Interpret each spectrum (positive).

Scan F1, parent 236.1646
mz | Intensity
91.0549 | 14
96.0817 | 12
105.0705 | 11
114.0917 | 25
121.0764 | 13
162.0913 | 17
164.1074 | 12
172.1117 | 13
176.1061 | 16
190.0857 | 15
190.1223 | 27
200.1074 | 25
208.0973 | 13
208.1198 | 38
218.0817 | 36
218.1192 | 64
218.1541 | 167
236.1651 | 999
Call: Ion formula C14H22NO2+; adduct and structure open. Elutes at 2.5 min.
Peak formulas, by exact mass: 91.0549 C7H7+ (C7H15NO2 lost); 96.0817 C6H10N+ (C8H12O2 lost); 105.0705 C8H9+ (C6H13NO2 lost); 114.0917 C6H12NO+ (C8H10O lost); 162.0913 C10H12NO+ (C4H10O lost); 164.1074 C10H14NO+ (C4H8O lost); 218.1541 C14H20NO+ (H2O lost); 236.1651 C14H22NO2+ (precursor)

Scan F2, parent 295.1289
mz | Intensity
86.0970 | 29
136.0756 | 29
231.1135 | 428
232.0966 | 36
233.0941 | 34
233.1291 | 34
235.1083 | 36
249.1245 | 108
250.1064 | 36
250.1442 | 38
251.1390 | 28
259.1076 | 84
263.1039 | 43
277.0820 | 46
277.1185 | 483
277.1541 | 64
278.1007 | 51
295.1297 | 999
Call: Ion formula C14H19N2O5+; adduct and structure open. Elutes at 2.5 min.
Peak formulas, by exact mass: 86.0970 C5H12N+; 136.0756 C8H10NO+ (C6H9NO4 lost); 231.1135 C13H15N2O2+ (CH2O2 + H2O lost); 233.1291 C13H17N2O2+ (CH2O3 lost); 235.1083 C12H15N2O3+ (C2H4O2 lost); 249.1245 C13H17N2O3+ (CH2O2 lost); 263.1039 C13H15N2O4+ (CH4O lost); 277.1185 C14H17N2O4+ (H2O lost); 295.1297 C14H19N2O5+ (precursor)

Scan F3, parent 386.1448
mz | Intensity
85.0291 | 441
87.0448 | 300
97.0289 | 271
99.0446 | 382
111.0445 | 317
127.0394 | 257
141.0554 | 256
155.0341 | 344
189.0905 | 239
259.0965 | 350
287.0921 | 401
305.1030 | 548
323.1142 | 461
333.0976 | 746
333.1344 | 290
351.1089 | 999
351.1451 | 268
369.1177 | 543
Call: Ion formula C17H24NO9+; adduct and structure open. Elutes at 2.5 min.
Peak formulas, by exact mass: 85.0291 C4H5O2+; 87.0448 C4H7O2+; 97.0289 C5H5O2+; 99.0446 C5H7O2+; 111.0445 C6H7O2+; 127.0394 C6H7O3+; 141.0554 C7H9O3+; 155.0341 C7H7O4+; 287.0921 C16H15O5+ (CH9NO4 lost); 305.1030 C16H17O6+ (CH7NO3 lost); 323.1142 C16H19O7+ (CH5NO2 lost); 333.0976 C17H17O7+ (2 H2O + NH3 lost); 351.1089 C17H19O8+ (H2O + NH3 lost)

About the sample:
Source given for the study: environmental samples
MS platform: Q Exactive
Run details: material: seawater dissolved organic matter; extract: solid-phase extraction, PPL cartridge; setting: California Current Ecosystem, open ocean
Title: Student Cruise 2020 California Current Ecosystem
